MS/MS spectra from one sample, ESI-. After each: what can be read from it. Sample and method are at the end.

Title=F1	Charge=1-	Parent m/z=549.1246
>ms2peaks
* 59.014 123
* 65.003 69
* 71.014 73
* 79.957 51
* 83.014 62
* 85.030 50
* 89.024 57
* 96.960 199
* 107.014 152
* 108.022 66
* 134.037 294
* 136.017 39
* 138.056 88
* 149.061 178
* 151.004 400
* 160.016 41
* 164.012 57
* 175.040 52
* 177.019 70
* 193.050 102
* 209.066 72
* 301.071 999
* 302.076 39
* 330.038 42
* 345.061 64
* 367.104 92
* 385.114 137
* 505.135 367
Likely formula C25H26O14 ([M-H]-, ion C25H25O14-). Energy setting: 27.5.
Peaks:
  505.135 = C24H25O12- (loss of CO2)
  385.114 = C17H21O10-
  367.104 = C17H19O9-
  345.061 = C17H13O8-
  301.071 = C16H13O6-
  209.066 = C7H13O7-
  193.050 = C10H9O4-
  177.019 = C9H5O4-
  175.040 = C10H7O3-
  149.061 = C9H9O2-
  134.037 = C8H6O2-•
  89.024 = C3H5O3-
  85.030 = C4H5O2-
  83.014 = C4H3O2-
  71.014 = C3H3O2-
  65.003 = C4HO-
  59.014 = C2H3O2-

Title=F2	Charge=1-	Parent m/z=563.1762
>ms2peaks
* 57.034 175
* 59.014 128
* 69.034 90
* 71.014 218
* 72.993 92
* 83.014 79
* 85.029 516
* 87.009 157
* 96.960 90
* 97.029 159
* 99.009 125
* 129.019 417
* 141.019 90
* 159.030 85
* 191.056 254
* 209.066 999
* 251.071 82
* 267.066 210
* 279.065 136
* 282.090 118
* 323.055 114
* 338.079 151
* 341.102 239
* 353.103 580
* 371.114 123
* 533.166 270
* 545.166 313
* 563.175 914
Likely formula C27H32O13 ([M-H]-, ion C27H31O13-). Energy setting: 27.5.
Peaks:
  563.175 = precursor
  545.166 = C27H29O12- (loss of H2O)
  533.166 = C26H29O12- (loss of CH2O)
  371.114 = C20H19O7-
  338.079 = C19H14O6-•
  282.090 = C17H14O4-•
  267.066 = C16H11O4-
  209.066 = C7H13O7-
  191.056 = C7H11O6-
  159.030 = C6H7O5-
  141.019 = C6H5O4-
  129.019 = C5H5O4-
  99.009 = C4H3O3-
  97.029 = C5H5O2-
  87.009 = C3H3O3-
  85.029 = C4H5O2-
  83.014 = C4H3O2-
  72.993 = C2HO3-
  71.014 = C3H3O2-
  69.034 = C4H5O-
  59.014 = C2H3O2-
  57.034 = C3H5O-

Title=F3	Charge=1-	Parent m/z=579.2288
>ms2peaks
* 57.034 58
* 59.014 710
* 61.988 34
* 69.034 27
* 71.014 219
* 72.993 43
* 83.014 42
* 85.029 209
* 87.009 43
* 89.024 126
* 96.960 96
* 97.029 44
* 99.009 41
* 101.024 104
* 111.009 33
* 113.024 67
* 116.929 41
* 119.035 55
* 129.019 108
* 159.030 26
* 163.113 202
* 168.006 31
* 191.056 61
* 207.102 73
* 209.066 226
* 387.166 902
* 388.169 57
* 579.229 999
Likely formula C25H40O15 ([M-H]-, ion C25H39O15-). Energy setting: 27.5.
Peaks:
  579.229 = precursor
  387.166 = C18H27O9-
  209.066 = C7H13O7-
  207.102 = C12H15O3-
  191.056 = C7H11O6-
  163.113 = C11H15O-
  129.019 = C5H5O4-
  119.035 = C4H7O4-
  113.024 = C5H5O3-
  101.024 = C4H5O3-
  99.009 = C4H3O3-
  97.029 = C5H5O2-
  89.024 = C3H5O3-
  87.009 = C3H3O3-
  85.029 = C4H5O2-
  83.014 = C4H3O2-
  72.993 = C2HO3-
  71.014 = C3H3O2-
  59.014 = C2H3O2-
  57.034 = C3H5O-

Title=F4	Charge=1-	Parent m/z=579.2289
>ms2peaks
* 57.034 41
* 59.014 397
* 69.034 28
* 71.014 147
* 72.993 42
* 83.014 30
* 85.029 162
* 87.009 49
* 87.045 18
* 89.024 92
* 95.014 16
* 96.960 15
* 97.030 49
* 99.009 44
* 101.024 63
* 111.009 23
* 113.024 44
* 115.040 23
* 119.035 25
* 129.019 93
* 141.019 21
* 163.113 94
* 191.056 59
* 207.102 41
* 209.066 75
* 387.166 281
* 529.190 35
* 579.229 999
The ion is C25H39O15-. Energy setting: 27.5.
Peaks:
  579.229 = precursor
  387.166 = C18H27O9-
  209.066 = C7H13O7-
  207.102 = C12H15O3-
  191.056 = C7H11O6-
  163.113 = C11H15O-
  141.019 = C6H5O4-
  129.019 = C5H5O4-
  119.035 = C4H7O4-
  115.040 = C5H7O3-
  113.024 = C5H5O3-
  111.009 = C5H3O3-
  101.024 = C4H5O3-
  99.009 = C4H3O3-
  97.030 = C5H5O2-
  95.014 = C5H3O2-
  89.024 = C3H5O3-
  87.045 = C4H7O2-
  87.009 = C3H3O3-
  85.029 = C4H5O2-
  83.014 = C4H3O2-
  72.993 = C2HO3-
  71.014 = C3H3O2-
  69.034 = C4H5O-
  59.014 = C2H3O2-
  57.034 = C3H5O-

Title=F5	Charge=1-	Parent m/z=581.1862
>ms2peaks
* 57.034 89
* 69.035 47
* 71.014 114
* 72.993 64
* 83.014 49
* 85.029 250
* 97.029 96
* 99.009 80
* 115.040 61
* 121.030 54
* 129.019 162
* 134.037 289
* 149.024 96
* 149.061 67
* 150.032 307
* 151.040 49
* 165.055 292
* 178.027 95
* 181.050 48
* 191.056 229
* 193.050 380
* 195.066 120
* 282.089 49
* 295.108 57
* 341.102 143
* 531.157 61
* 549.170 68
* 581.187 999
The ion is C27H33O14-. Energy setting: 27.5.
Peaks:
  581.187 = precursor
  195.066 = C10H11O4-
  193.050 = C10H9O4-
  191.056 = C7H11O6-
  181.050 = C9H9O4-
  178.027 = C9H6O4-•
  165.055 = C9H9O3-
  151.040 = C8H7O3-
  150.032 = C8H6O3-•
  149.061 = C9H9O2-
  149.024 = C8H5O3-
  134.037 = C8H6O2-•
  129.019 = C5H5O4-
  121.030 = C7H5O2-
  115.040 = C5H7O3-
  99.009 = C4H3O3-
  97.029 = C5H5O2-
  85.029 = C4H5O2-
  83.014 = C4H3O2-
  72.993 = C2HO3-
  71.014 = C3H3O2-
  69.035 = C4H5O-
  57.034 = C3H5O-

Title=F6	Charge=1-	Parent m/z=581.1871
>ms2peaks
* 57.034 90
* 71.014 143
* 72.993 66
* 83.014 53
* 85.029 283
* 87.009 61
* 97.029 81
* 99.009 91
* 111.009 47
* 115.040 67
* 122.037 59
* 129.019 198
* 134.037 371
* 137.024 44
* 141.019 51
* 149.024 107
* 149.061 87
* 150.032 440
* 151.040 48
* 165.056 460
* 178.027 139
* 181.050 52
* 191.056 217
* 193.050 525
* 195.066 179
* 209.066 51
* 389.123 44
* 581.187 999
Likely formula C27H34O14 ([M-H]-, ion C27H33O14-). Energy setting: 27.5.
Peaks:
  581.187 = precursor
  195.066 = C10H11O4-
  193.050 = C10H9O4-
  191.056 = C7H11O6-
  181.050 = C9H9O4-
  178.027 = C9H6O4-•
  165.056 = C9H9O3-
  151.040 = C8H7O3-
  150.032 = C8H6O3-•
  149.061 = C9H9O2-
  149.024 = C8H5O3-
  141.019 = C6H5O4-
  137.024 = C7H5O3-
  134.037 = C8H6O2-•
  129.019 = C5H5O4-
  122.037 = C7H6O2-•
  115.040 = C5H7O3-
  111.009 = C5H3O3-
  99.009 = C4H3O3-
  97.029 = C5H5O2-
  87.009 = C3H3O3-
  85.029 = C4H5O2-
  83.014 = C4H3O2-
  72.993 = C2HO3-
  71.014 = C3H3O2-
  57.034 = C3H5O-

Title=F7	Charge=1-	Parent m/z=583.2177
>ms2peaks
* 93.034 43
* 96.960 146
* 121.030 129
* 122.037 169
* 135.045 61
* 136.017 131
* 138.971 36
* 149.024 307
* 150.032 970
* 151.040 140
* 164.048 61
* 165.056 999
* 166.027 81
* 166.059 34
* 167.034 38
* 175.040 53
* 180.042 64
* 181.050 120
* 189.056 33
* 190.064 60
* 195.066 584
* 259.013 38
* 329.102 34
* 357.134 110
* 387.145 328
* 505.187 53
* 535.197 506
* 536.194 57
The ion is C31H35O11-. Energy setting: 27.5.
Peaks:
  505.187 = C29H29O8- (loss of C2H6O3)
  387.145 = C21H23O7-
  357.134 = C20H21O6-
  195.066 = C10H11O4-
  181.050 = C9H9O4-
  175.040 = C10H7O3-
  165.056 = C9H9O3-
  151.040 = C8H7O3-
  150.032 = C8H6O3-•
  149.024 = C8H5O3-
  136.017 = C7H4O3-•
  135.045 = C8H7O2-
  122.037 = C7H6O2-•
  121.030 = C7H5O2-
  93.034 = C6H5O-

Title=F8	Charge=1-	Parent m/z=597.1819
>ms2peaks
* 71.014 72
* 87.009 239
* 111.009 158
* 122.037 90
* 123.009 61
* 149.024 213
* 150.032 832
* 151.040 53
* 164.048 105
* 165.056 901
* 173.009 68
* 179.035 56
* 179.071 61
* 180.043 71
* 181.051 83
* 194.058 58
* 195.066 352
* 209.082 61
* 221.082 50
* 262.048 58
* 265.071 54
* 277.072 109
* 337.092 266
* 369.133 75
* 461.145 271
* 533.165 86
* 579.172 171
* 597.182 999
The ion is C27H33O15-. Energy setting: 27.5.
Peaks:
  597.182 = precursor
  579.172 = C27H31O14- (loss of H2O)
  277.072 = C14H13O6-
  221.082 = C12H13O4-
  209.082 = C11H13O4-
  195.066 = C10H11O4-
  181.051 = C9H9O4-
  179.071 = C10H11O3-
  179.035 = C9H7O4-
  173.009 = C6H5O6-
  165.056 = C9H9O3-
  164.048 = C9H8O3-•
  151.040 = C8H7O3-
  150.032 = C8H6O3-•
  149.024 = C8H5O3-
  111.009 = C5H3O3-
  87.009 = C3H3O3-
  71.014 = C3H3O2-

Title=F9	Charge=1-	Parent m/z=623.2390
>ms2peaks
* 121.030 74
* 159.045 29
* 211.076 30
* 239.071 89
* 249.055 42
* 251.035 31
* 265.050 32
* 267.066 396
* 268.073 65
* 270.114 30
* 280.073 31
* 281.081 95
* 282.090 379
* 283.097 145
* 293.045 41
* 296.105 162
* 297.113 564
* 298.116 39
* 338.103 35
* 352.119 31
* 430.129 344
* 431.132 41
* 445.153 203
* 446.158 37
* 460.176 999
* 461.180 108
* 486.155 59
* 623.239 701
Likely formula C36H36N2O8 ([M-H]-, ion C36H35N2O8-). Energy setting: 27.5.
Peaks:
  623.239 = precursor
  486.155 = C28H24NO7-
  460.176 = C27H26NO6-
  445.153 = C26H23NO6-•
  297.113 = C18H17O4-
  296.105 = C18H16O4-•
  293.045 = C17H9O5-
  282.090 = C17H14O4-•
  267.066 = C16H11O4-
  249.055 = C16H9O3-
  239.071 = C15H11O3-
  121.030 = C7H5O2-

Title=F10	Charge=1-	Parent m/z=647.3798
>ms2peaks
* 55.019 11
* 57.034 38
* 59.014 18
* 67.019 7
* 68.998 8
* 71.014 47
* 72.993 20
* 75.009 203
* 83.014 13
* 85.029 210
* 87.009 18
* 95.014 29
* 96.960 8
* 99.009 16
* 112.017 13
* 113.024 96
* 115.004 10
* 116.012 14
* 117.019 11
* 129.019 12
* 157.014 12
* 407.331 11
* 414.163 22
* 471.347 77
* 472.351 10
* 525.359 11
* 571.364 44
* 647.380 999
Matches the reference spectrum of Olean-12-en-28-oic acid, 3-(beta-D-glucopyranuronosyloxy)-23-hydroxy-, (3beta,5xi,9xi,18xi)-. Formula C36H56O10, ion [M-H]-, structure CC1(C)CCC2(C(=O)O)CCC3(C)C(=CCC4C5(C)CCC(OC6OC(C(=O)O)C(O)C(O)C6O)C(C)(CO)C5CCC43C)C2C1. Regioisomers cannot be ruled out by MS2. Energy setting: 27.5.
Peaks:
  647.380 = precursor
  571.364 = C34H51O7- (loss of C2H4O3)
  157.014 = C6H5O5-
  129.019 = C5H5O4-
  117.019 = C4H5O4-
  115.004 = C4H3O4-
  113.024 = C5H5O3-
  99.009 = C4H3O3-
  95.014 = C5H3O2-
  87.009 = C3H3O3-
  85.029 = C4H5O2-
  83.014 = C4H3O2-
  75.009 = C2H3O3-
  72.993 = C2HO3-
  71.014 = C3H3O2-
  59.014 = C2H3O2-
  57.034 = C3H5O-
  55.019 = C3H3O-

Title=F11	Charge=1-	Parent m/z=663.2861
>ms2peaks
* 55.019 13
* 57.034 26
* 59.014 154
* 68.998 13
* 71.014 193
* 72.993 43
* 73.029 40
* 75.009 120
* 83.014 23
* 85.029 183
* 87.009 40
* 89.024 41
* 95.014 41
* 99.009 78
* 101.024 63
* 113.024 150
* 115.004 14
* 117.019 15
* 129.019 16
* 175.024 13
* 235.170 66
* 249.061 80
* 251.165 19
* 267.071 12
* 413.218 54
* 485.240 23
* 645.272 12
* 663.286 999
The ion is C30H47O16-. Energy setting: 27.5.
Peaks:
  663.286 = precursor
  485.240 = C24H37O10-
  413.218 = C21H33O8-
  251.165 = C15H23O3-
  249.061 = C9H13O8-
  235.170 = C15H23O2-
  175.024 = C6H7O6-
  129.019 = C5H5O4-
  117.019 = C4H5O4-
  115.004 = C4H3O4-
  113.024 = C5H5O3-
  101.024 = C4H5O3-
  99.009 = C4H3O3-
  95.014 = C5H3O2-
  89.024 = C3H5O3-
  87.009 = C3H3O3-
  85.029 = C4H5O2-
  83.014 = C4H3O2-
  75.009 = C2H3O3-
  73.029 = C3H5O2-
  72.993 = C2HO3-
  71.014 = C3H3O2-
  68.998 = C3HO2-
  59.014 = C2H3O2-
  57.034 = C3H5O-
  55.019 = C3H3O-

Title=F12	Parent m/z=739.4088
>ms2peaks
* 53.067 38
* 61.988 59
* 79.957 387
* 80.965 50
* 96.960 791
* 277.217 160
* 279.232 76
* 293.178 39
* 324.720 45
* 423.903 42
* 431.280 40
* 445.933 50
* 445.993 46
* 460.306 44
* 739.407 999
No confident match or formula. Energy setting: 27.5.

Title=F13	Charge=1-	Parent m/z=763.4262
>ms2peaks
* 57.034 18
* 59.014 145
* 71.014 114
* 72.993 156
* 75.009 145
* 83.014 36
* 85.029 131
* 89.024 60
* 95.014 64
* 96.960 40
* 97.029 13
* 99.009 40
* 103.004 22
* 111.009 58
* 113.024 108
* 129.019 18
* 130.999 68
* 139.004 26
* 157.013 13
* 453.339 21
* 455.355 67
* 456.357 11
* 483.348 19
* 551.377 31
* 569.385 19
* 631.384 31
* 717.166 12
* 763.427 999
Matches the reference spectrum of Momordin Ic. Formula C41H64O13, ion [M-H]-, structure CC1(C)CCC2(C(=O)O)CCC3(C)C(=CCC4C5(C)CCC(OC6OC(C(=O)O)C(O)C(OC7OCC(O)C(O)C7O)C6O)C(C)(C)C5CCC43C)C2C1. No standard was run, so an isomer is possible. Energy setting: 27.5.
Peaks:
  763.427 = precursor
  569.385 = C35H53O6-
  551.377 = C35H51O5-
  483.348 = C31H47O4-
  455.355 = C30H47O3-
  453.339 = C30H45O3-
  129.019 = C5H5O4-
  113.024 = C5H5O3-
  111.009 = C5H3O3-
  99.009 = C4H3O3-
  97.029 = C5H5O2-
  95.014 = C5H3O2-
  89.024 = C3H5O3-
  85.029 = C4H5O2-
  83.014 = C4H3O2-
  75.009 = C2H3O3-
  72.993 = C2HO3-
  71.014 = C3H3O2-
  59.014 = C2H3O2-
  57.034 = C3H5O-

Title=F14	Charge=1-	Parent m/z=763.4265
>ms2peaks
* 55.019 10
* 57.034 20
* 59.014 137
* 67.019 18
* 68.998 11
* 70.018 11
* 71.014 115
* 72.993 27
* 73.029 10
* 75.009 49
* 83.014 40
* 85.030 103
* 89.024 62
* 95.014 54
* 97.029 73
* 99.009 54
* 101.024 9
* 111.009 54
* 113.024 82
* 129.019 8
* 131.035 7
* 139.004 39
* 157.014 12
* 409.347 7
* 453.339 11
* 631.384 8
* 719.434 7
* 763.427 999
Putatively Momordin Ic (C41H64O13, [M-H]-): CC1(C)CCC2(C(=O)O)CCC3(C)C(=CCC4C5(C)CCC(OC6OC(C(=O)O)C(O)C(OC7OCC(O)C(O)C7O)C6O)C(C)(C)C5CCC43C)C2C1 No standard was run, so an isomer is possible. Energy setting: 27.5.
Peaks:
  763.427 = precursor
  453.339 = C30H45O3-
  157.014 = C6H5O5-
  131.035 = C5H7O4-
  129.019 = C5H5O4-
  113.024 = C5H5O3-
  111.009 = C5H3O3-
  101.024 = C4H5O3-
  99.009 = C4H3O3-
  97.029 = C5H5O2-
  95.014 = C5H3O2-
  89.024 = C3H5O3-
  85.030 = C4H5O2-
  83.014 = C4H3O2-
  75.009 = C2H3O3-
  73.029 = C3H5O2-
  72.993 = C2HO3-
  71.014 = C3H3O2-
  68.998 = C3HO2-
  67.019 = C4H3O-
  59.014 = C2H3O2-
  57.034 = C3H5O-
  55.019 = C3H3O-

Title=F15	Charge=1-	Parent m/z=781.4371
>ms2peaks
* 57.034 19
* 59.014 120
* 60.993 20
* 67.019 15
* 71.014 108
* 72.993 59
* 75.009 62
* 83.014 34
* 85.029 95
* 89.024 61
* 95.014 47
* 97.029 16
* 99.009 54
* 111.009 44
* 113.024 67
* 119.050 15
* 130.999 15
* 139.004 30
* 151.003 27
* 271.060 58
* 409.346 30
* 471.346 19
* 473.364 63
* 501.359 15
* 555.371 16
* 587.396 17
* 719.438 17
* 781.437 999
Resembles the [M-H]- spectrum of Momordin Ic (CC1(C)CCC2(C(=O)O)CCC3(C)C(=CCC4C5(C)CCC(OC6OC(C(=O)O)C(O)C(OC7OCC(O)C(O)C7O)C6O)C(C)(C)C5CCC43C)C2C1, m/z 763.4274); the precursor differs by +H2O. 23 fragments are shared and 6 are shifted. Ion formula C41H65O14-. Most simply water added: a hydrated form, or a less dehydrated ion of the same compound, position undetermined. The formula is firmer than the structure. Energy setting: 27.5.
Peaks:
  781.437 = precursor
  587.396 = C35H55O7-
  501.359 = C31H49O5-
  473.364 = C30H49O4-
  113.024 = C5H5O3-
  111.009 = C5H3O3-
  99.009 = C4H3O3-
  97.029 = C5H5O2-
  95.014 = C5H3O2-
  89.024 = C3H5O3-
  85.029 = C4H5O2-
  83.014 = C4H3O2-
  75.009 = C2H3O3-
  72.993 = C2HO3-
  71.014 = C3H3O2-
  67.019 = C4H3O-
  59.014 = C2H3O2-
  57.034 = C3H5O-

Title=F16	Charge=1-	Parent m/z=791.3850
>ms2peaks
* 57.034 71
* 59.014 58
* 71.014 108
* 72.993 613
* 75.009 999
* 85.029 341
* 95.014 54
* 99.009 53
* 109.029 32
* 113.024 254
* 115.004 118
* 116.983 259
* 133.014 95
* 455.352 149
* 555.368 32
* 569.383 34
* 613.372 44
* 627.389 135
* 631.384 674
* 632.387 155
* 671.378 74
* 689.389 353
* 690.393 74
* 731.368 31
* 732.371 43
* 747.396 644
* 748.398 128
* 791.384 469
Likely formula C41H60O15 ([M-H]-, ion C41H59O15-). Energy setting: 27.5.
Candidates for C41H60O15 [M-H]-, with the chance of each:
  Betavulgaroside II, CC1(C)CCC2(C(=O)O)CCC3(C)C(=CCC4C5(C)CCC(OC6OC(C(=O)O)C7OC(O)(C(=O)O)C(OCC(=O)O)OC7C6O)C(C)(C)C5CCC43C)C2C1 0.11
  none of these 0.89
Peaks:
  791.384 = precursor
  747.396 = C40H59O13- (loss of CO2)
  133.014 = C4H5O5-
  116.983 = C3HO5-
  115.004 = C4H3O4-
  113.024 = C5H5O3-
  99.009 = C4H3O3-
  95.014 = C5H3O2-
  85.029 = C4H5O2-
  75.009 = C2H3O3-
  72.993 = C2HO3-
  71.014 = C3H3O2-
  59.014 = C2H3O2-
  57.034 = C3H5O-

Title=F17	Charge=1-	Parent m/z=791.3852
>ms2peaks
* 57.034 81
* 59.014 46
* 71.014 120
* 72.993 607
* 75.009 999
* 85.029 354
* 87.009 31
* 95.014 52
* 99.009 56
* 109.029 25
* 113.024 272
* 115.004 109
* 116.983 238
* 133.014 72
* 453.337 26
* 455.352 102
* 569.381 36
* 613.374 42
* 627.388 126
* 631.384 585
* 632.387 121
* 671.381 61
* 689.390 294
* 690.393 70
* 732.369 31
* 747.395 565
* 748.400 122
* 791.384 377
Likely formula C41H60O15 ([M-H]-, ion C41H59O15-). Energy setting: 27.5.
Candidates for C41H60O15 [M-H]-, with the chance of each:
  Betavulgaroside II, CC1(C)CCC2(C(=O)O)CCC3(C)C(=CCC4C5(C)CCC(OC6OC(C(=O)O)C7OC(O)(C(=O)O)C(OCC(=O)O)OC7C6O)C(C)(C)C5CCC43C)C2C1 0.11
  none of these 0.89
Peaks:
  791.384 = precursor
  689.390 = C38H57O11-
  671.381 = C38H55O10-
  613.374 = C36H53O8-
  133.014 = C4H5O5-
  116.983 = C3HO5-
  115.004 = C4H3O4-
  113.024 = C5H5O3-
  99.009 = C4H3O3-
  95.014 = C5H3O2-
  85.029 = C4H5O2-
  75.009 = C2H3O3-
  72.993 = C2HO3-
  71.014 = C3H3O2-
  59.014 = C2H3O2-
  57.034 = C3H5O-

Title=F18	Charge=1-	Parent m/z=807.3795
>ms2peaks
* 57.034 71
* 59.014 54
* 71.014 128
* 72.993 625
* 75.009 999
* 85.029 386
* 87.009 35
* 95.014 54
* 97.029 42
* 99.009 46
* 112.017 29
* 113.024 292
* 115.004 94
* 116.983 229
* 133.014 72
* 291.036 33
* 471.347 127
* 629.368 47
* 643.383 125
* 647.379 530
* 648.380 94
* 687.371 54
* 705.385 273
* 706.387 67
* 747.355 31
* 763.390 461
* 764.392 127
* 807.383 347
Likely formula C41H60O16 ([M-H]-, ion C41H59O16-). Energy setting: 27.5.
Peaks:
  807.383 = precursor
  705.385 = C38H57O12-
  647.379 = C36H55O10-
  133.014 = C4H5O5-
  116.983 = C3HO5-
  115.004 = C4H3O4-
  113.024 = C5H5O3-
  99.009 = C4H3O3-
  97.029 = C5H5O2-
  95.014 = C5H3O2-
  85.029 = C4H5O2-
  75.009 = C2H3O3-
  72.993 = C2HO3-
  71.014 = C3H3O2-
  59.014 = C2H3O2-
  57.034 = C3H5O-

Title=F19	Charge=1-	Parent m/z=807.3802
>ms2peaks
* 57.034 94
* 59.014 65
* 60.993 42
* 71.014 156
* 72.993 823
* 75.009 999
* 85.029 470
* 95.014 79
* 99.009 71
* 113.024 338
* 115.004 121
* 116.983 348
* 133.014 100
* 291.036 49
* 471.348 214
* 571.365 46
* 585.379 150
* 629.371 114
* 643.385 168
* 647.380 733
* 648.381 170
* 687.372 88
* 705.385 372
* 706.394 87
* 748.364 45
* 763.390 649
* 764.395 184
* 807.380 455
Likely formula C41H60O16 ([M-H]-, ion C41H59O16-). Energy setting: 27.5.
Peaks:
  807.380 = precursor
  763.390 = C40H59O14- (loss of CO2)
  705.385 = C38H57O12-
  647.380 = C36H55O10-
  643.385 = C37H55O9-
  629.371 = C36H53O9-
  571.365 = C34H51O7-
  471.348 = C30H47O4-
  291.036 = C10H11O10-
  133.014 = C4H5O5-
  116.983 = C3HO5-
  115.004 = C4H3O4-
  113.024 = C5H5O3-
  99.009 = C4H3O3-
  95.014 = C5H3O2-
  85.029 = C4H5O2-
  75.009 = C2H3O3-
  72.993 = C2HO3-
  71.014 = C3H3O2-
  60.993 = CHO3-
  59.014 = C2H3O2-
  57.034 = C3H5O-

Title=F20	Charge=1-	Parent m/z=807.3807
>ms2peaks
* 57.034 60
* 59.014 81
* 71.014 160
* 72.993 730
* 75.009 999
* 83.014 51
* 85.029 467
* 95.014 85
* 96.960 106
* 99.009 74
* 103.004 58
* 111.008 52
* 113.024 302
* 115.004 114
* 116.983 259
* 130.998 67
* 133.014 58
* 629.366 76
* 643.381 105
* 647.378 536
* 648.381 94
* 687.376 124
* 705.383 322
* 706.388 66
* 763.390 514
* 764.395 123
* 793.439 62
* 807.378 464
Likely formula C41H60O16 ([M-H]-, ion C41H59O16-). Energy setting: 27.5.
Peaks:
  807.378 = precursor
  763.390 = C40H59O14- (loss of CO2)
  687.376 = C38H55O11-
  133.014 = C4H5O5-
  130.998 = C4H3O5-
  116.983 = C3HO5-
  115.004 = C4H3O4-
  113.024 = C5H5O3-
  111.008 = C5H3O3-
  103.004 = C3H3O4-
  99.009 = C4H3O3-
  95.014 = C5H3O2-
  85.029 = C4H5O2-
  83.014 = C4H3O2-
  75.009 = C2H3O3-
  72.993 = C2HO3-
  71.014 = C3H3O2-
  59.014 = C2H3O2-
  57.034 = C3H5O-

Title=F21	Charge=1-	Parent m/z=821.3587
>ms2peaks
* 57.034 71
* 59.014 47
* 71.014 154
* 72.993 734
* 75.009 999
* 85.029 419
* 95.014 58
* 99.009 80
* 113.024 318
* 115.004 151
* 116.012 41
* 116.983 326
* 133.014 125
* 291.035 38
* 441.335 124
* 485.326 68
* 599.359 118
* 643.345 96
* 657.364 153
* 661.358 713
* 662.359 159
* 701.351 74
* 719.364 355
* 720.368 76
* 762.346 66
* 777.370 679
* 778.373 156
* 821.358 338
Likely formula C41H58O17 ([M-H]-, ion C41H57O17-). Energy setting: 27.5.
Peaks:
  821.358 = precursor
  777.370 = C40H57O15- (loss of CO2)
  719.364 = C38H55O13-
  657.364 = C37H53O10-
  599.359 = C35H51O8-
  133.014 = C4H5O5-
  116.983 = C3HO5-
  115.004 = C4H3O4-
  113.024 = C5H5O3-
  99.009 = C4H3O3-
  95.014 = C5H3O2-
  85.029 = C4H5O2-
  75.009 = C2H3O3-
  72.993 = C2HO3-
  71.014 = C3H3O2-
  59.014 = C2H3O2-
  57.034 = C3H5O-

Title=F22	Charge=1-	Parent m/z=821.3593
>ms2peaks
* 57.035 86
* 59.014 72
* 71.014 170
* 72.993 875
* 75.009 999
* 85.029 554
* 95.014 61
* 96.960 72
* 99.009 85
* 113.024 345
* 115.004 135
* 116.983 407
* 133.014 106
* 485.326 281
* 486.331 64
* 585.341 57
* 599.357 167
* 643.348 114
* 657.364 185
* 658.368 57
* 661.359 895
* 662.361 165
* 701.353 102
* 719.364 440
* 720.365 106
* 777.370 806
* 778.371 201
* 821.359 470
Likely formula C41H58O17 ([M-H]-, ion C41H57O17-). Energy setting: 27.5.
Candidates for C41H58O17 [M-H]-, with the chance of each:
  CC1(C(=O)O)CCC2(C(=O)O)CCC3(C)C(=CCC4C5(C)CCC(OC6OC(C(=O)O)C7OC(O)(C(=O)O)C(OCC(=O)O)OC7C6O)C(C)(C)C5CCC43C)C2C1 (in silico) 0.11
  none of these 0.89
Peaks:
  821.359 = precursor
  777.370 = C40H57O15- (loss of CO2)
  719.364 = C38H55O13-
  661.359 = C36H53O11-
  657.364 = C37H53O10-
  643.348 = C36H51O10-
  133.014 = C4H5O5-
  116.983 = C3HO5-
  115.004 = C4H3O4-
  113.024 = C5H5O3-
  99.009 = C4H3O3-
  95.014 = C5H3O2-
  85.029 = C4H5O2-
  75.009 = C2H3O3-
  72.993 = C2HO3-
  71.014 = C3H3O2-
  59.014 = C2H3O2-
  57.035 = C3H5O-

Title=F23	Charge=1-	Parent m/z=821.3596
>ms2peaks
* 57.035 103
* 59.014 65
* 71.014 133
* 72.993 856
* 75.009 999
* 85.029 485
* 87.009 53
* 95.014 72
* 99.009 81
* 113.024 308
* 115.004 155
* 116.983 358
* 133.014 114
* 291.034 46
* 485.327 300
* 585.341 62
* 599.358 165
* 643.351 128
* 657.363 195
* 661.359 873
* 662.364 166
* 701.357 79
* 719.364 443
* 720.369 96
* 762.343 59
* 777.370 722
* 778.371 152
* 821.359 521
Likely formula C41H58O17 ([M-H]-, ion C41H57O17-). Energy setting: 27.5.
Candidates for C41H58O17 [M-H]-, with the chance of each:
  CC1(C(=O)O)CCC2(C(=O)O)CCC3(C)C(=CCC4C5(C)CCC(OC6OC(C(=O)O)C7OC(O)(C(=O)O)C(OCC(=O)O)OC7C6O)C(C)(C)C5CCC43C)C2C1 (in silico) 0.11
  none of these 0.89
Peaks:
  821.359 = precursor
  777.370 = C40H57O15- (loss of CO2)
  719.364 = C38H55O13-
  701.357 = C38H53O12-
  661.359 = C36H53O11-
  643.351 = C36H51O10-
  485.327 = C30H45O5-
  133.014 = C4H5O5-
  116.983 = C3HO5-
  115.004 = C4H3O4-
  113.024 = C5H5O3-
  99.009 = C4H3O3-
  95.014 = C5H3O2-
  87.009 = C3H3O3-
  85.029 = C4H5O2-
  75.009 = C2H3O3-
  72.993 = C2HO3-
  71.014 = C3H3O2-
  59.014 = C2H3O2-
  57.035 = C3H5O-

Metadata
Study organism: Bassia scoparia
Mass spectrometer: Q Exactive
Study: Reference metabolome of Bassia scoparia, several tissues, redundant spectra removed
